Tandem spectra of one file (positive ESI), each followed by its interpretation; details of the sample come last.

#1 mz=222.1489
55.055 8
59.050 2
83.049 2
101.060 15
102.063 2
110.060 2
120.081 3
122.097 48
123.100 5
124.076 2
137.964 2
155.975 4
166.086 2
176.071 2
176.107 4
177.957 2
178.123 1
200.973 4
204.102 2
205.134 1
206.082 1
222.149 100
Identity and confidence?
The ion is C13H20NO2+. (p = 0.99). Retention 1.2 min.
Fragment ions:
  m/z 55.055 C4H7+ (loss of C9H13NO2)
  m/z 59.050 C3H7O+ (loss of C10H13NO)
  m/z 83.049 C5H7O+ (loss of C8H13NO)
  m/z 101.060 C5H9O2+ (loss of C8H11N)
  m/z 120.081 C8H10N+ (loss of C5H10O2)
  m/z 122.097 C8H12N+ (loss of C5H8O2)
  m/z 124.076 C7H10NO+ (loss of C6H10O)
  m/z 176.107 C11H14NO+ (loss of C2H6O)
  m/z 222.149 C13H20NO2+ (precursor)

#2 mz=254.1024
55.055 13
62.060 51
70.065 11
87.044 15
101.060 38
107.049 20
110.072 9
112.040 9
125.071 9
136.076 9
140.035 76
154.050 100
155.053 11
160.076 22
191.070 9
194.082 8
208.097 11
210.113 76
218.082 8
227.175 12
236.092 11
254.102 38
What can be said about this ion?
Ion C12H16NO5+, likely [M+H]+ of C12H15NO5; structure open. (p = 0.81). Retention 1.2 min.
Fragment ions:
  m/z 55.055 C4H7+ (loss of C8H9NO5)
  m/z 62.060 C2H8NO+ (loss of C10H8O4)
  m/z 70.065 C4H8N+ (loss of C8H8O5)
  m/z 87.044 C4H7O2+ (loss of C8H9NO3)
  m/z 101.060 C5H9O2+ (loss of C7H7NO3)
  m/z 107.049 C7H7O+ (loss of C5H9NO4)
  m/z 112.040 C5H6NO2+ (loss of C7H10O3)
  m/z 136.076 C8H10NO+ (loss of C4H6O4)
  m/z 140.035 C6H6NO3+ (loss of C6H10O2)
  m/z 154.050 C7H8NO3+ (loss of C5H8O2)
  m/z 160.076 C10H10NO+ (loss of C2H6O4)
  m/z 191.070 C11H11O3+ (loss of CH5NO2)
  m/z 194.082 C10H12NO3+ (loss of C2H4O2)
  m/z 208.097 C11H14NO3+ (loss of CH2O2)
  m/z 210.113 C11H16NO3+ (loss of CO2)
  m/z 218.082 C12H12NO3+ (loss of 2 H2O)
  m/z 236.092 C12H14NO4+ (loss of H2O)
  m/z 254.102 C12H16NO5+ (precursor)

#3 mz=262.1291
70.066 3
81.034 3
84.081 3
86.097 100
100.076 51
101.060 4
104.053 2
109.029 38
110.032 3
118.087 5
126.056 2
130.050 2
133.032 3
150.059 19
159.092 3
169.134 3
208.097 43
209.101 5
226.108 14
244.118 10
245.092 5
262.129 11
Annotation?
Ion C11H20NO6+, likely [M+H]+ of C11H19NO6; structure open. (p = 0.96). Retention 1.2 min.
Ranked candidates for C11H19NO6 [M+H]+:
  CC(O)(CC(=O)O)CC(=O)NCCCCC(=O)O (in silico): 0.14
  other: 0.86
Fragment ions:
  m/z 86.097 C5H12N+ (loss of C6H8O6)
  m/z 100.076 C5H10NO+ (loss of C6H10O5)
  m/z 109.029 C6H5O2+ (loss of C5H15NO4)
  m/z 118.087 C5H12NO2+ (loss of C6H8O4)
  m/z 208.097 C11H14NO3+ (loss of 3 H2O)
  m/z 226.108 C11H16NO4+ (loss of 2 H2O)
  m/z 244.118 C11H18NO5+ (loss of H2O)
  m/z 262.129 C11H20NO6+ (precursor)

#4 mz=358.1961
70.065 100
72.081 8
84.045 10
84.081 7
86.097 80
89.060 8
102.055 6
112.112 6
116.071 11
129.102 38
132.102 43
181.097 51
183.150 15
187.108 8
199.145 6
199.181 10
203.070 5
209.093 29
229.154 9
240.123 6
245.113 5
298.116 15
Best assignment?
Ion C16H28N3O6+, likely [M+H]+ of C16H27N3O6; structure open. (p = 0.96). Retention 1.2 min.
Ranked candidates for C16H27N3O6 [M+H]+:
  Glu-Pro-Ile, CCC(C)C(NC(=O)C1CCCN1C(=O)C(N)CCC(=O)O)C(=O)O: 0.15
  Glu-Pro-Leu, CC(C)CC(NC(=O)C1CCCN1C(=O)C(N)CCC(=O)O)C(=O)O: 0.08
  Glu-Ile-Pro, CCC(C)C(NC(=O)C(N)CCC(=O)O)C(=O)N1CCCC1C(=O)O: 0.06
  other: 0.71
Fragment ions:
  m/z 70.065 C4H8N+
  m/z 72.081 C4H10N+
  m/z 84.045 C4H6NO+
  m/z 84.081 C5H10N+
  m/z 86.097 C5H12N+
  m/z 89.060 C4H9O2+
  m/z 102.055 C4H8NO2+
  m/z 112.112 C7H14N+
  m/z 116.071 C5H10NO2+
  m/z 129.102 C6H13N2O+
  m/z 132.102 C6H14NO2+
  m/z 181.097 C9H13N2O2+ (loss of C7H15NO4)
  m/z 183.150 C10H19N2O+ (loss of C6H9NO5)
  m/z 187.108 C8H15N2O3+ (loss of C8H13NO3)
  m/z 199.145 C10H19N2O2+ (loss of C6H9NO4)
  m/z 199.181 C11H23N2O+ (loss of C5H5NO5)
  m/z 209.093 C10H13N2O3+ (loss of C6H15NO3)
  m/z 229.154 C11H21N2O3+ (loss of C5H7NO3)
  m/z 240.123 C12H18NO4+ (loss of C4H10N2O2)
  m/z 245.113 C10H17N2O5+ (loss of C6H11NO)
  m/z 298.116 C13H18N2O6+•

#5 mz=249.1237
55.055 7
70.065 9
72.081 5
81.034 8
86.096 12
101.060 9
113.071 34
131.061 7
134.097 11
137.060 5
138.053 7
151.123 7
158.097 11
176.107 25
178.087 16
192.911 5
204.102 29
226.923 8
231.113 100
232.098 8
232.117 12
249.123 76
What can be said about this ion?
The ion is C13H17N2O3+. (p = 0.99). Retention 1.2 min.
Fragment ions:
  m/z 55.055 C4H7+ (loss of C9H10N2O3)
  m/z 70.065 C4H8N+ (loss of C9H9NO3)
  m/z 72.081 C4H10N+ (loss of C9H7NO3)
  m/z 81.034 C5H5O+ (loss of C8H12N2O2)
  m/z 86.096 C5H12N+ (loss of C8H5NO3)
  m/z 101.060 C5H9O2+ (loss of C8H8N2O)
  m/z 113.071 C5H9N2O+ (loss of C8H8O2)
  m/z 131.061 C8H7N2+ (loss of C5H10O3)
  m/z 134.097 C9H12N+ (loss of C4H5NO3)
  m/z 137.060 C8H9O2+ (loss of C5H8N2O)
  m/z 151.123 C9H15N2+ (loss of C4H2O3)
  m/z 158.097 C11H12N+ (loss of C2H5NO3)
  m/z 176.107 C11H14NO+ (loss of C2H3NO2)
  m/z 178.087 C10H12NO2+ (loss of C3H5NO)
  m/z 204.102 C12H14NO2+ (loss of CH3NO)
  m/z 231.113 C13H15N2O2+ (loss of H2O)
  m/z 232.098 C13H14NO3+ (loss of NH3)
  m/z 249.123 C13H17N2O3+ (precursor)

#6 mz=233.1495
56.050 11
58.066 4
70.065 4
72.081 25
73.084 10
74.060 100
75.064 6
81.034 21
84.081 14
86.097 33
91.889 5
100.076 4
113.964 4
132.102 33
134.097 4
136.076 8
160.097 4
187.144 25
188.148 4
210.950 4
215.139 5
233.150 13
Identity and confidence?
Ion C10H21N2O4+, likely [M+H]+ of C10H20N2O4; structure open. Likely class: Carboxylic acids and derivatives. (p = 0.96). Retention 1.3 min.
Fragment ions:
  m/z 56.050 C3H6N+ (loss of C7H15NO4)
  m/z 72.081 C4H10N+ (loss of C6H11NO4)
  m/z 74.060 C3H8NO+ (loss of C7H13NO3)
  m/z 81.034 C5H5O+ (loss of C5H16N2O3)
  m/z 84.081 C5H10N+ (loss of C5H11NO4)
  m/z 86.097 C5H12N+ (loss of C5H9NO4)
  m/z 132.102 C6H14NO2+ (loss of C4H7NO2)
  m/z 136.076 C8H10NO+ (loss of C2H11NO3)
  m/z 160.097 C7H14NO3+ (loss of C3H7NO)
  m/z 187.144 C9H19N2O2+ (loss of CH2O2)
  m/z 215.139 C10H19N2O3+ (loss of H2O)
  m/z 233.150 C10H21N2O4+ (precursor)

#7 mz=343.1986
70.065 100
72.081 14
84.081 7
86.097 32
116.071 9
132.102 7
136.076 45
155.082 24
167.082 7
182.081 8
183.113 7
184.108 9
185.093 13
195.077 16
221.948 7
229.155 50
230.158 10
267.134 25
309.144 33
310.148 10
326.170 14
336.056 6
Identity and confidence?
Ion C15H27N4O5+, likely [M+H]+ of C15H26N4O5; structure open. (p = 0.94). Retention 1.3 min.
Fragment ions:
  m/z 70.065 C4H8N+
  m/z 72.081 C4H10N+
  m/z 84.081 C5H10N+
  m/z 86.097 C5H12N+
  m/z 116.071 C5H10NO2+
  m/z 132.102 C6H14NO2+
  m/z 136.076 C8H10NO+
  m/z 155.082 C7H11N2O2+ (loss of C8H16N2O3)
  m/z 167.082 C8H11N2O2+ (loss of C7H16N2O3)
  m/z 182.081 C9H12NO3+ (loss of C6H15N3O2)
  m/z 183.113 C9H15N2O2+ (loss of C6H12N2O3)
  m/z 184.108 C8H14N3O2+ (loss of C7H13NO3)
  m/z 185.093 C8H13N2O3+ (loss of C7H14N2O2)
  m/z 195.077 C9H11N2O3+ (loss of C6H16N2O2)
  m/z 229.155 C11H21N2O3+ (loss of C4H6N2O2)
  m/z 267.134 C13H19N2O4+ (loss of C2H8N2O)

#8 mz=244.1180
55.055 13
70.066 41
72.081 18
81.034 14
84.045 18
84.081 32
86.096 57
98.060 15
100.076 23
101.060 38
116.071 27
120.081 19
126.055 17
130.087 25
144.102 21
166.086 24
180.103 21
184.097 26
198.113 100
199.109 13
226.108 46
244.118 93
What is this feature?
Ion C11H18NO5+, likely [M+H]+ of C11H17NO5; structure open. Likely class: Carboxylic acids and derivatives. (p = 0.92). Retention 1.3 min.
Ranked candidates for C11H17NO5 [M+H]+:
  CC(C)C(NC(=O)CC=CCC(=O)O)C(=O)O (in silico): 0.14
  O=C(O)CCCCC(=O)N1CCCC1C(=O)O (in silico): 0.04
  other: 0.82
Fragment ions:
  m/z 55.055 C4H7+ (loss of C7H11NO5)
  m/z 70.066 C4H8N+ (loss of C7H10O5)
  m/z 72.081 C4H10N+ (loss of C7H8O5)
  m/z 81.034 C5H5O+ (loss of C6H13NO4)
  m/z 84.045 C4H6NO+ (loss of C7H12O4)
  m/z 84.081 C5H10N+ (loss of C6H8O5)
  m/z 86.096 C5H12N+ (loss of C6H6O5)
  m/z 98.060 C5H8NO+ (loss of C6H10O4)
  m/z 100.076 C5H10NO+ (loss of C6H8O4)
  m/z 101.060 C5H9O2+ (loss of C6H9NO3)
  m/z 116.071 C5H10NO2+ (loss of C6H8O3)
  m/z 120.081 C8H10N+ (loss of C3H8O5)
  m/z 126.055 C6H8NO2+ (loss of C5H10O3)
  m/z 130.087 C6H12NO2+ (loss of C5H6O3)
  m/z 144.102 C7H14NO2+ (loss of C4H4O3)
  m/z 166.086 C9H12NO2+ (loss of C2H6O3)
  m/z 180.103 C10H14NO2+ (loss of CH2O2 + H2O)
  m/z 184.097 C9H14NO3+ (loss of C2H4O2)
  m/z 198.113 C10H16NO3+ (loss of CH2O2)
  m/z 226.108 C11H16NO4+ (loss of H2O)
  m/z 244.118 C11H18NO5+ (precursor)

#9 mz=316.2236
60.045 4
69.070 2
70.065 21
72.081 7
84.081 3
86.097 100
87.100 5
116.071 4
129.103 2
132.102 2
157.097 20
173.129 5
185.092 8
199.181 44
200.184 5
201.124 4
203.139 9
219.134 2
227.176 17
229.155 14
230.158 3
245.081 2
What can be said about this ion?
Ion C15H30N3O4+, likely [M+H]+ of C15H29N3O4; structure open. (p = 0.94). Retention 1.3 min.
Fragment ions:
  m/z 70.065 C4H8N+
  m/z 72.081 C4H10N+
  m/z 86.097 C5H12N+
  m/z 157.097 C7H13N2O2+ (loss of C8H17NO2)
  m/z 173.129 C8H17N2O2+ (loss of C7H13NO2)
  m/z 185.092 C8H13N2O3+ (loss of C7H17NO)
  m/z 199.181 C11H23N2O+ (loss of C4H7NO3)
  m/z 203.139 C9H19N2O3+ (loss of C6H11NO)
  m/z 227.176 C12H23N2O2+ (loss of C3H7NO2)
  m/z 229.155 C11H21N2O3+ (loss of C4H9NO)

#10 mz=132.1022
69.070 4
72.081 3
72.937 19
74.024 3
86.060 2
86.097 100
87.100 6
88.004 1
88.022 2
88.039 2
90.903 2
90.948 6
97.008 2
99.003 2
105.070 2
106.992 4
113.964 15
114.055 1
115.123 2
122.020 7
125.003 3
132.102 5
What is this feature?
Ion C6H14NO2+, likely [M+H]+ of C6H13NO2; structure open. Likely class: Carboxylic acids and derivatives. (p = 0.99). Retention 1.4 min.
Ranked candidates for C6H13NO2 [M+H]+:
  Leucine, CC(C)CC(N)C(=O)O: 0.15
  Isoleucine, CCC(C)C(N)C(=O)O: 0.12
  Norleucine, CCCCC(N)C(=O)O: 0.05
  other: 0.68
Fragment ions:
  m/z 86.097 C5H12N+ (loss of CH2O2)
  m/z 132.102 C6H14NO2+ (precursor)

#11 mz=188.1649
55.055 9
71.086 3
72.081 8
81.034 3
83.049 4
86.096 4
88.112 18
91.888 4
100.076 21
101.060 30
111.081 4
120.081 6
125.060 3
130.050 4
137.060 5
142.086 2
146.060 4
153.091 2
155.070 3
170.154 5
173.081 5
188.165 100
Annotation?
Ion C10H22NO2+, likely [M+H]+ of C10H21NO2; structure open. (p = 0.96). Retention 1.4 min.
Ranked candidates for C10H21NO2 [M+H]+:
  5-(3-methylbutylamino)pentanoic acid, CC(C)CCNCCCCC(=O)O: 0.06
  5-(pentylamino)pentanoic acid, CCCCCNCCCCC(=O)O: 0.04
  other: 0.90
Fragment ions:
  m/z 55.055 C4H7+ (loss of C6H15NO2)
  m/z 71.086 C5H11+ (loss of C5H11NO2)
  m/z 72.081 C4H10N+ (loss of C6H12O2)
  m/z 81.034 C5H5O+ (loss of C5H17NO)
  m/z 83.049 C5H7O+ (loss of C5H15NO)
  m/z 86.096 C5H12N+ (loss of C5H10O2)
  m/z 88.112 C5H14N+ (loss of C5H8O2)
  m/z 100.076 C5H10NO+ (loss of C5H12O)
  m/z 101.060 C5H9O2+ (loss of C5H13N)
  m/z 111.081 C7H11O+ (loss of C3H11NO)
  m/z 170.154 C10H20NO+ (loss of H2O)
  m/z 188.165 C10H22NO2+ (precursor)

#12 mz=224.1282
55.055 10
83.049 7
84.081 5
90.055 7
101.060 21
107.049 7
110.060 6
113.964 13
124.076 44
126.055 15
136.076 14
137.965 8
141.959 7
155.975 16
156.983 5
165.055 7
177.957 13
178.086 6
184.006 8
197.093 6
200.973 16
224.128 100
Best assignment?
The ion is C12H18NO3+. (p = 0.99). Retention 1.4 min.
Fragment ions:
  m/z 55.055 C4H7+ (loss of C8H11NO3)
  m/z 83.049 C5H7O+ (loss of C7H11NO2)
  m/z 84.081 C5H10N+ (loss of C7H8O3)
  m/z 90.055 C3H8NO2+ (loss of C9H10O)
  m/z 101.060 C5H9O2+ (loss of C7H9NO)
  m/z 107.049 C7H7O+ (loss of C5H11NO2)
  m/z 110.060 C6H8NO+ (loss of C6H10O2)
  m/z 124.076 C7H10NO+ (loss of C5H8O2)
  m/z 126.055 C6H8NO2+ (loss of C6H10O)
  m/z 136.076 C8H10NO+ (loss of C4H8O2)
  m/z 165.055 C9H9O3+ (loss of C3H9N)
  m/z 178.086 C10H12NO2+ (loss of C2H6O)
  m/z 224.128 C12H18NO3+ (precursor)

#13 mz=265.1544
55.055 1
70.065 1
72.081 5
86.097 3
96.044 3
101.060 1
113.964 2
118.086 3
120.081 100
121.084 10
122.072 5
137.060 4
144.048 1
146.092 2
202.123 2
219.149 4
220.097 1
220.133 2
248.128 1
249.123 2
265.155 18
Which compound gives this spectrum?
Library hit: Phenylalanylvaline; C14H20N2O3; [M+H]+; CC(C)C(NC(=O)C(N)Cc1ccccc1)C(=O)O. Class: Organic acids and derivatives / Carboxylic acids and derivatives. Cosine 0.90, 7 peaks. Retention 1.4 min.
Fragment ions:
  m/z 70.065 C4H8N+ (loss of C10H13NO3)
  m/z 72.081 C4H10N+ valine immonium
  m/z 86.097 C5H12N+ (loss of C9H9NO3)
  m/z 118.086 C5H12NO2+ from *NC(C(=O)O)C(C)C
  m/z 120.081 C8H10N+ phenylalanine immonium
  m/z 219.149 C13H19N2O+ (loss of CH2O2)
  m/z 265.155 C14H21N2O3+ (precursor)

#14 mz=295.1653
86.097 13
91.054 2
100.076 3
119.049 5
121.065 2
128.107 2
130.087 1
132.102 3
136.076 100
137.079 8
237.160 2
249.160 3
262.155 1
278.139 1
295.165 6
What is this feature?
[M+H]+ of H-Tyr-Leu-OH (C15H22N2O4); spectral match. c1cc(CC(N)C(=O)NC(CC(C)C)C(=O)O)ccc1O The spectrum does not separate it from H-Tyr-Ile-OH (CCC(C)C(NC(=O)C(N)Cc1ccc(O)cc1)C(=O)O). Belongs to Organic acids and derivatives > Carboxylic acids and derivatives. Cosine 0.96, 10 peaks. Retention 1.4 min.
Fragment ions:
  m/z 86.097 C5H12N+
  m/z 91.054 C7H7+
  m/z 119.049 C8H7O+ (loss of C7H16N2O3)
  m/z 121.065 C8H9O+ (loss of C7H14N2O3)
  m/z 130.087 C6H12NO2+ (loss of C9H11NO2)
  m/z 132.102 C6H14NO2+ (loss of C9H9NO2)
  m/z 136.076 C8H10NO+ (loss of C7H13NO3)
  m/z 249.160 C14H21N2O2+ (loss of CH2O2)
  m/z 278.139 C15H20NO4+ (loss of NH3)
  m/z 295.165 C15H23N2O4+ (precursor)

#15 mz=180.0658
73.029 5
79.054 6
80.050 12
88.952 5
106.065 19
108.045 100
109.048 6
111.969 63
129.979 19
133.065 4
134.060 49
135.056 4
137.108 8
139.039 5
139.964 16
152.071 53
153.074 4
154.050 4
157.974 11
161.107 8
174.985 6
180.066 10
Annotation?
The ion is C9H10NO3+. (p = 0.98). Retention 1.5 min.
Ranked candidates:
  2-[2-formyl-5-(hydroxymethyl)pyrrol-1-yl]propanoic acid, CC(C(=O)O)n1c(C=O)ccc1CO as [M+H-H2O]+ (in silico): 0.09
  CC1C(=O)OCc2ccc(C=O)n21 as [M+H]+: 0.08
  other: 0.83
Fragment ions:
  m/z 73.029 C3H5O2+ (loss of C6H5NO)
  m/z 79.054 C6H7+ (loss of C3H3NO3)
  m/z 80.050 C5H6N+ (loss of C4H4O3)
  m/z 106.065 C7H8N+ (loss of C2H2O3)
  m/z 108.045 C6H6NO+ (loss of C3H4O2)
  m/z 134.060 C8H8NO+ (loss of CH2O2)
  m/z 139.039 C7H7O3+ (loss of C2H3N)
  m/z 152.071 C8H10NO2+ (loss of CO)
  m/z 180.066 C9H10NO3+ (precursor)

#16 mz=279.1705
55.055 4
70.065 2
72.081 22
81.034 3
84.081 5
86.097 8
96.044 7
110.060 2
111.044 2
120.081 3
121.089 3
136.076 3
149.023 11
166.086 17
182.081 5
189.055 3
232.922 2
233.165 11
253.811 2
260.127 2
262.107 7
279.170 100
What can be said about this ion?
Ion C15H23N2O3+, likely [M+H]+ of C15H22N2O3; structure open. (p = 0.77). Retention 1.5 min.
Fragment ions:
  m/z 55.055 C4H7+
  m/z 70.065 C4H8N+
  m/z 72.081 C4H10N+
  m/z 81.034 C5H5O+ (loss of C10H18N2O2)
  m/z 84.081 C5H10N+ (loss of C10H13NO3)
  m/z 86.097 C5H12N+ (loss of C10H11NO3)
  m/z 96.044 C5H6NO+ (loss of C10H17NO2)
  m/z 110.060 C6H8NO+ (loss of C9H15NO2)
  m/z 111.044 C6H7O2+ (loss of C9H16N2O)
  m/z 120.081 C8H10N+ (loss of C7H13NO3)
  m/z 121.089 C8H11N+•
  m/z 136.076 C8H10NO+ (loss of C7H13NO2)
  m/z 149.023 C8H5O3+ (loss of C7H18N2)
  m/z 166.086 C9H12NO2+ (loss of C6H11NO)
  m/z 182.081 C9H12NO3+ (loss of C6H11N)
  m/z 233.165 C14H21N2O+ (loss of CH2O2)
  m/z 279.170 C15H23N2O3+ (precursor)

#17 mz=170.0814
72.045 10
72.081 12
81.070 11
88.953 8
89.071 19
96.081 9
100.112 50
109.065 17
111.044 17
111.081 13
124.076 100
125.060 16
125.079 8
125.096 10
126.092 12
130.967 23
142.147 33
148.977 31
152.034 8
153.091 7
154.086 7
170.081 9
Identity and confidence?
The ion is C8H12NO3+. (p = 0.99). Retention 1.5 min.
Fragment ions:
  m/z 72.045 C3H6NO+ (loss of C5H6O2)
  m/z 72.081 C4H10N+ (loss of C4H2O3)
  m/z 81.070 C6H9+ (loss of C2H3NO3)
  m/z 96.081 C6H10N+ (loss of C2H2O3)
  m/z 109.065 C7H9O+ (loss of CH3NO2)
  m/z 111.044 C6H7O2+ (loss of C2H5NO)
  m/z 111.081 C7H11O+ (loss of CHNO2)
  m/z 124.076 C7H10NO+ (loss of CH2O2)
  m/z 125.060 C7H9O2+ (loss of CH3NO)
  m/z 126.092 C7H12NO+ (loss of CO2)
  m/z 170.081 C8H12NO3+ (precursor)

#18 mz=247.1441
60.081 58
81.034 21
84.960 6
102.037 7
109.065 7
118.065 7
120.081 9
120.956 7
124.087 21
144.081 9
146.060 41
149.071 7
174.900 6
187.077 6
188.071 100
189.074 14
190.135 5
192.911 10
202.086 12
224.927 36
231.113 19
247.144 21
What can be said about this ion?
Tentative: Hypaphorine (C14H18N2O2, [M+H]+), C[N+](C)(C)C(Cc1c[nH]c2ccccc12)C(=O)[O-], or a close isomer. Compound class: Carboxylic acids and derivatives. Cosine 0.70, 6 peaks. Retention 1.5 min.
Fragment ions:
  m/z 60.081 C3H10N+ (loss of C11H9NO2)
  m/z 118.065 C8H8N+ (loss of C6H11NO2)
  m/z 144.081 C10H10N+ (loss of C4H9NO2)
  m/z 146.060 C9H8NO+ (loss of C5H11NO)
  m/z 188.071 C11H10NO2+ (loss of C3H9N)
  m/z 247.144 C14H19N2O2+ (precursor)

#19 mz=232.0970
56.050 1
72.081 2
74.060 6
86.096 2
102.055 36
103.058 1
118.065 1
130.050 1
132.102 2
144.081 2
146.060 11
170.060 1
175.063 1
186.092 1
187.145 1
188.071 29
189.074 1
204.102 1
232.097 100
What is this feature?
The ion is C13H14NO3+. (p = 0.93). Retention 1.5 min.
Fragment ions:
  m/z 74.060 C3H8NO+ (loss of C10H6O2)
  m/z 102.055 C4H8NO2+ (loss of C9H6O)
  m/z 144.081 C10H10N+ (loss of C3H4O3)
  m/z 146.060 C9H8NO+ (loss of C4H6O2)
  m/z 186.092 C12H12NO+ (loss of CH2O2)
  m/z 188.071 C11H10NO2+ (loss of C2H4O)
  m/z 232.097 C13H14NO3+ (precursor)

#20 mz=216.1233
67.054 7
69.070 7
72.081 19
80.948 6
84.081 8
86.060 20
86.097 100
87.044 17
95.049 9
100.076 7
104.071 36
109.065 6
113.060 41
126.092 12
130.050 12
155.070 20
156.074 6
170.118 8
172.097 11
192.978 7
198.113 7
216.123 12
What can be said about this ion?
Ion C10H18NO4+, likely [M+H]+ of C10H17NO4; structure open. (p = 0.95). Retention 1.6 min.
Fragment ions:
  m/z 67.054 C5H7+ (loss of C5H11NO4)
  m/z 69.070 C5H9+ (loss of C5H9NO4)
  m/z 72.081 C4H10N+ (loss of C6H8O4)
  m/z 84.081 C5H10N+ (loss of C5H8O4)
  m/z 86.060 C4H8NO+ (loss of C6H10O3)
  m/z 86.097 C5H12N+ (loss of C5H6O4)
  m/z 87.044 C4H7O2+ (loss of C6H11NO2)
  m/z 95.049 C6H7O+ (loss of C4H11NO3)
  m/z 100.076 C5H10NO+ (loss of C5H8O3)
  m/z 104.071 C4H10NO2+ (loss of C6H8O2)
  m/z 109.065 C7H9O+ (loss of C3H9NO3)
  m/z 113.060 C6H9O2+ (loss of C4H9NO2)
  m/z 126.092 C7H12NO+ (loss of C3H6O3)
  m/z 130.050 C5H8NO3+ (loss of C5H10O)
  m/z 155.070 C8H11O3+ (loss of C2H7NO)
  m/z 170.118 C9H16NO2+ (loss of CH2O2)
  m/z 172.097 C8H14NO3+ (loss of C2H4O)
  m/z 198.113 C10H16NO3+ (loss of H2O)
  m/z 216.123 C10H18NO4+ (precursor)

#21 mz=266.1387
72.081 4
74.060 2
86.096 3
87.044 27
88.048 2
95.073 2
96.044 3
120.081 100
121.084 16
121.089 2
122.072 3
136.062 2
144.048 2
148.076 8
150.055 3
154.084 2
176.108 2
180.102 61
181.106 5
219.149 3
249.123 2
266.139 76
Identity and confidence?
The ion is C14H20NO4+. (p = 1.00). Retention 1.6 min.
Fragment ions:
  m/z 87.044 C4H7O2+ (loss of C10H13NO2)
  m/z 120.081 C8H10N+ (loss of C6H10O4)
  m/z 148.076 C9H10NO+ (loss of C5H10O3)
  m/z 180.102 C10H14NO2+ (loss of C4H6O2)
  m/z 266.139 C14H20NO4+ (precursor)

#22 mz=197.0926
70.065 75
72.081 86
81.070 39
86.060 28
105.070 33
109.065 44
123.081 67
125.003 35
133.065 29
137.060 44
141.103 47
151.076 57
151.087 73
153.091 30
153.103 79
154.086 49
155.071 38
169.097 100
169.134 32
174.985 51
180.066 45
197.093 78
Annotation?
Best ion formula, uncertain: C9H13N2O3+. (p = 0.76). Retention 1.7 min.
Fragment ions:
  m/z 70.065 C4H8N+ (loss of C5H5NO3)
  m/z 72.081 C4H10N+ (loss of C5H3NO3)
  m/z 81.070 C6H9+ (loss of C3H4N2O3)
  m/z 86.060 C4H8NO+ (loss of C5H5NO2)
  m/z 105.070 C8H9+ (loss of CH4N2O3)
  m/z 109.065 C7H9O+ (loss of C2H4N2O2)
  m/z 123.081 C8H11O+ (loss of CH2N2O2)
  m/z 137.060 C8H9O2+ (loss of CH4N2O)
  m/z 141.103 C7H13N2O+ (loss of C2O2)
  m/z 151.087 C8H11N2O+ (loss of CH2O2)
  m/z 153.103 C8H13N2O+ (loss of CO2)
  m/z 154.086 C8H12NO2+ (loss of HNCO)
  m/z 155.071 C8H11O3+ (loss of CH2N2)
  m/z 169.097 C8H13N2O2+ (loss of CO)
  m/z 180.066 C9H10NO3+ (loss of NH3)
  m/z 197.093 C9H13N2O3+ (precursor)

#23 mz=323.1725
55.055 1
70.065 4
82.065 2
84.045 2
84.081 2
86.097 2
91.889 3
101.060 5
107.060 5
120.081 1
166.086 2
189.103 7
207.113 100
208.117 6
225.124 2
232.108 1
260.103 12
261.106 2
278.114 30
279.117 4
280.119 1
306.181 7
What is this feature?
No annotation. Retention 1.8 min.

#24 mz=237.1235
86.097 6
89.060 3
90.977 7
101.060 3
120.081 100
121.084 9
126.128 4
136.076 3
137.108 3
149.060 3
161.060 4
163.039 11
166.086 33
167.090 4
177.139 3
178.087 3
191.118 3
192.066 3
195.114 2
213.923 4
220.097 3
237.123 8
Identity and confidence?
Ion C12H17N2O3+, likely [M+H]+ of C12H16N2O3; structure open. Likely class: Carboxylic acids and derivatives. (p = 0.93). Retention 1.9 min.
Ranked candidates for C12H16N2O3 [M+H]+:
  Ala-phe, CC(N)C(=O)NC(Cc1ccccc1)C(=O)O: 0.14
  other: 0.86
Fragment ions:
  m/z 86.097 C5H12N+ (loss of C7H5NO3)
  m/z 120.081 C8H10N+ (loss of C4H7NO3)
  m/z 163.039 C9H7O3+ (loss of C3H10N2)
  m/z 166.086 C9H12NO2+ (loss of C3H5NO)
  m/z 237.123 C12H17N2O3+ (precursor)

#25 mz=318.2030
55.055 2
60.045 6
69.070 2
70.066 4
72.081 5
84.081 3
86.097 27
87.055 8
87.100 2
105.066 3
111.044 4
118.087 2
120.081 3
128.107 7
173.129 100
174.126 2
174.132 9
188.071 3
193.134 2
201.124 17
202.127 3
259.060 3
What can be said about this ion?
Ion C14H28N3O5+, likely [M+H]+ of C14H27N3O5; structure open. Likely class: Carboxylic acids and derivatives. (p = 0.98). Retention 1.9 min.
Ranked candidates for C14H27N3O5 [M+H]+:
  Ser-Ile-Val, CCC(C)C(NC(=O)C(N)CO)C(=O)NC(C(=O)O)C(C)C: 0.35
  Ser-Leu-Val, CC(C)CC(NC(=O)C(N)CO)C(=O)NC(C(=O)O)C(C)C: 0.11
  other: 0.54
Fragment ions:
  m/z 60.045 C2H6NO+
  m/z 72.081 C4H10N+
  m/z 86.097 C5H12N+
  m/z 87.055 C3H7N2O+
  m/z 128.107 C7H14NO+ (loss of C7H14N2O4)
  m/z 173.129 C8H17N2O2+ (loss of C6H11NO3)
  m/z 201.124 C9H17N2O3+ (loss of C5H11NO2)

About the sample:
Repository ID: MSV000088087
